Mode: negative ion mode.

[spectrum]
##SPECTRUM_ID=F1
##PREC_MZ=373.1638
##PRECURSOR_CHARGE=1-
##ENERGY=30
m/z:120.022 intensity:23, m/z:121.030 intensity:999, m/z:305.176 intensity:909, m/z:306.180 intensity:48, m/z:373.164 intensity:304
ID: C19H26NaO6-; most likely C18H26O4 as [M-H+HCOONa]-. No structure assigned. This ion alone may not settle the call. RT 852 s.
Assigned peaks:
- 373.164 = precursor
- 305.176 = C18H25O4- (CHNaO2 lost)
- 121.030 = C7H5O2-

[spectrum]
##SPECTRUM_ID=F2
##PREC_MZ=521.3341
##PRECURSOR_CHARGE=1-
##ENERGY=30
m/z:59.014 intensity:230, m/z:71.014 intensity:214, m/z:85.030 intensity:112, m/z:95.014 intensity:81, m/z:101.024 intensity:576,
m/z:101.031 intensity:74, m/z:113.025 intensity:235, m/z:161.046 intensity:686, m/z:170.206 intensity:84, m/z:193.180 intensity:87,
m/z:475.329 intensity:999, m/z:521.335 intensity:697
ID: Composition C26H49O10-; not identified further. RT 857 s.
Assigned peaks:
- 521.335 = precursor
- 475.329 = C25H47O8- (CH2O2 lost)
- 161.046 = C6H9O5-
- 113.025 = C5H5O3-
- 101.024 = C4H5O3-
- 95.014 = C5H3O2-
- 85.030 = C4H5O2-
- 71.014 = C3H3O2-
- 59.014 = C2H3O2-

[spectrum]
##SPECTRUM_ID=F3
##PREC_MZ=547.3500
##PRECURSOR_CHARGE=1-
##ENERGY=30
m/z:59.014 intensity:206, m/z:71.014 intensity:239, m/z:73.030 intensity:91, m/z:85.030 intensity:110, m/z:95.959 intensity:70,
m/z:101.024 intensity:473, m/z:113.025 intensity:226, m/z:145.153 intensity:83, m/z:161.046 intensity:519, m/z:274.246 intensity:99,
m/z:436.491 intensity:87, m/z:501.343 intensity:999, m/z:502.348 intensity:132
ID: Composition C28H51O10-; not identified further. RT 865 s.
Assigned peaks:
- 501.343 = C27H49O8- (CH2O2 lost)
- 161.046 = C6H9O5-
- 113.025 = C5H5O3-
- 101.024 = C4H5O3-
- 85.030 = C4H5O2-
- 73.030 = C3H5O2-
- 71.014 = C3H3O2-
- 59.014 = C2H3O2-

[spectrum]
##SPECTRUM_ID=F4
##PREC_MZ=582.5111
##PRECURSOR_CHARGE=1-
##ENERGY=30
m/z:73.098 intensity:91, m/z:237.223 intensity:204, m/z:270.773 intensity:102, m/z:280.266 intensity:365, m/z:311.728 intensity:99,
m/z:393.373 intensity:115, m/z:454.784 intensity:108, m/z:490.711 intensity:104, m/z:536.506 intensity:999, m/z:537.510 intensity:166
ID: Composition C35H68NO5-; not identified further. RT 868 s.
Assigned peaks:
- 536.506 = C34H66NO3- (CH2O2 lost)
- 393.373 = C26H49O2-
- 280.266 = C18H34NO-
- 237.223 = C16H29O-

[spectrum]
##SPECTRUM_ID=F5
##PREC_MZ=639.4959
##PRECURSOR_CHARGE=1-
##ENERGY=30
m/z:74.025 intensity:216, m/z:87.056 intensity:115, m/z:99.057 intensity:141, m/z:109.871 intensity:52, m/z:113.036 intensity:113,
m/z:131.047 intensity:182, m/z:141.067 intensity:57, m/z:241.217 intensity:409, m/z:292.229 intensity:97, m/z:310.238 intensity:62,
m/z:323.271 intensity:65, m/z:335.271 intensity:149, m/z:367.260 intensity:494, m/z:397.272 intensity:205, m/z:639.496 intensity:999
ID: Composition C36H67N2O7-; not identified further. Likely class: Carboxylic acids and derivatives. RT 881 s.
Assigned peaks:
- 639.496 = precursor
- 397.272 = C21H37N2O5-
- 367.260 = C20H35N2O4-
- 335.271 = C20H35N2O2-
- 323.271 = C19H35N2O2-
- 310.238 = C18H32NO3-
- 292.229 = C18H30NO2-
- 241.217 = C15H29O2-
- 141.067 = C6H9N2O2-
- 131.047 = C4H7N2O3-
- 113.036 = C4H5N2O2-
- 99.057 = C4H7N2O-
- 87.056 = C3H7N2O-
- 74.025 = C2H4NO2-

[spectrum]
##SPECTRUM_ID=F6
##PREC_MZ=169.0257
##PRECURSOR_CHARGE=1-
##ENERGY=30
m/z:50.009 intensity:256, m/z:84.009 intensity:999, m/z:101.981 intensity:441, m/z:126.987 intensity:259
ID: Composition C6H5N2O4-; not identified further. RT 885 s.
Assigned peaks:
- 84.009 = C3H2NO2- (C3H3NO2 lost)

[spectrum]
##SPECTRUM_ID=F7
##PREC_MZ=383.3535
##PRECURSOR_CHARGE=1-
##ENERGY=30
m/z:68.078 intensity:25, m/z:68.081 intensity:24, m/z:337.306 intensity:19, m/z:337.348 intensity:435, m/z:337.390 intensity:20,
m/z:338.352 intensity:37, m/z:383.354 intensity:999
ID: Composition C24H47O3-; not identified further. RT 892 s.
Assigned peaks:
- 383.354 = precursor
- 337.348 = C23H45O- (CH2O2 lost)

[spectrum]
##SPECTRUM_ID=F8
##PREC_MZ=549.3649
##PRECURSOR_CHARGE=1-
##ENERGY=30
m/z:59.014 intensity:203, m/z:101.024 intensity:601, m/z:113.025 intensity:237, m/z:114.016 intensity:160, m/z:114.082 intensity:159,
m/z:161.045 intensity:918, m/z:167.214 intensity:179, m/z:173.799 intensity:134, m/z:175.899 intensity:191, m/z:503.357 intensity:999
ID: Composition C28H53O10-; not identified further. RT 903 s.
Assigned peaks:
- 503.357 = C27H51O8- (CH2O2 lost)
- 161.045 = C6H9O5-
- 113.025 = C5H5O3-
- 101.024 = C4H5O3-
- 59.014 = C2H3O2-

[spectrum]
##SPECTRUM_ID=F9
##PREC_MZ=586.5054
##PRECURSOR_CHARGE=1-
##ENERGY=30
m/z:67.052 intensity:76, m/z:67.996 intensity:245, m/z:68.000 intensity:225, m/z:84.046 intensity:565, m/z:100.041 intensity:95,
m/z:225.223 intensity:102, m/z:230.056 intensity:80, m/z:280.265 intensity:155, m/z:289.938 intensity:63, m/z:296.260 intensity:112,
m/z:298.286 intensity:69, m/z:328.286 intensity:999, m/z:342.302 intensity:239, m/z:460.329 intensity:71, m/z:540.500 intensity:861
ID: Composition C34H68NO6-; not identified further. RT 916 s.
Assigned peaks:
- 540.500 = C33H66NO4- (CH2O2 lost)
- 342.302 = C20H40NO3-
- 328.286 = C19H38NO3-
- 296.260 = C18H34NO2-
- 280.265 = C18H34NO-
- 225.223 = C15H29O-
- 100.041 = C4H6NO2-
- 84.046 = C4H6NO-

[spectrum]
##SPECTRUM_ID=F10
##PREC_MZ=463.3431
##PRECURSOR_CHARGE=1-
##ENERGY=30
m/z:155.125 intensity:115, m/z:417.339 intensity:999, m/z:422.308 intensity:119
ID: Composition C28H47O5-; not identified further. RT 916 s.
Assigned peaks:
- 417.339 = C27H45O3- (CH2O2 lost)

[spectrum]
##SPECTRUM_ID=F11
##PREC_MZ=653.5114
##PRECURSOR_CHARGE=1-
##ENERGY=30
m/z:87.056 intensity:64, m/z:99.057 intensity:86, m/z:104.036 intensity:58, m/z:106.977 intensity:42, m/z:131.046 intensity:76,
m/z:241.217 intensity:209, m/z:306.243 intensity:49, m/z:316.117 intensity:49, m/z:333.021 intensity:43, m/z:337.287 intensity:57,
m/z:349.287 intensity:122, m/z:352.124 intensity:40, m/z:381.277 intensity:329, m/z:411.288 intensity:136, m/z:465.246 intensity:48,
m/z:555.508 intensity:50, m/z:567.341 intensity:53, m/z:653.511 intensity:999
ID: Composition C37H69N2O7-; not identified further. RT 938 s.
Assigned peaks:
- 653.511 = precursor
- 555.508 = C33H67N2O4- (C4H2O3 lost)
- 381.277 = C21H37N2O4-
- 349.287 = C21H37N2O2-
- 306.243 = C19H32NO2-
- 241.217 = C15H29O2-
- 131.046 = C4H7N2O3-
- 104.036 = C3H6NO3-
- 99.057 = C4H7N2O-
- 87.056 = C3H7N2O-

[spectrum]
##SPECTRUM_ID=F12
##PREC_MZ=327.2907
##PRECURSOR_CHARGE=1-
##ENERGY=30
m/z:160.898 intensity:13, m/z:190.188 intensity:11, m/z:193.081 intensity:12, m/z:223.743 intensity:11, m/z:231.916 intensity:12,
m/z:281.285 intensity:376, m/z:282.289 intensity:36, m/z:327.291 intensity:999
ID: Composition C20H39O3-; not identified further. RT 960 s.
Assigned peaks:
- 327.291 = precursor
- 281.285 = C19H37O- (CH2O2 lost)

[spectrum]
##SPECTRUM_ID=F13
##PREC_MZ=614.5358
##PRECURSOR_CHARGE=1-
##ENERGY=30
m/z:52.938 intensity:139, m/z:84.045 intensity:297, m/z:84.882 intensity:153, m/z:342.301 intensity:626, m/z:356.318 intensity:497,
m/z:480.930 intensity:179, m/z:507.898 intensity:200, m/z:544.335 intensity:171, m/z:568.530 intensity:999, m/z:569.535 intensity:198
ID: Composition C36H72NO6-; not identified further. Likely class: Sphingolipids. RT 1048 s.
Assigned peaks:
- 568.530 = C35H70NO4- (CH2O2 lost)
- 356.318 = C21H42NO3-
- 342.301 = C20H40NO3-
- 84.045 = C4H6NO-

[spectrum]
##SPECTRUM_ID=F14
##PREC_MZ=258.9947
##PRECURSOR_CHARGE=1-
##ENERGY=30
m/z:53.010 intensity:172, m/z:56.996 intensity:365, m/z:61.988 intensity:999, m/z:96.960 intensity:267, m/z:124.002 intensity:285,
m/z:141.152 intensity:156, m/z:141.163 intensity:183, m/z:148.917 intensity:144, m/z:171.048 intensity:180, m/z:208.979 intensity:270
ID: Not annotated. RT 1082 s.

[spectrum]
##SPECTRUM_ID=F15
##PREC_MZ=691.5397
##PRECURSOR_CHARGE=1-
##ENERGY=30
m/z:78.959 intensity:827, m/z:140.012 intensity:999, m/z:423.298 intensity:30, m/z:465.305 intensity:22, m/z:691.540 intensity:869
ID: C37H76N2O7P-; most likely C37H77N2O7P as [M-H]-. No structure assigned. RT 1086 s.
Assigned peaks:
- 691.540 = precursor
- 140.012 = C2H7NO4P-
- 78.959 = O3P-

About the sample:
Instrument: Thermo Scientific Q Exactive Plus
Repository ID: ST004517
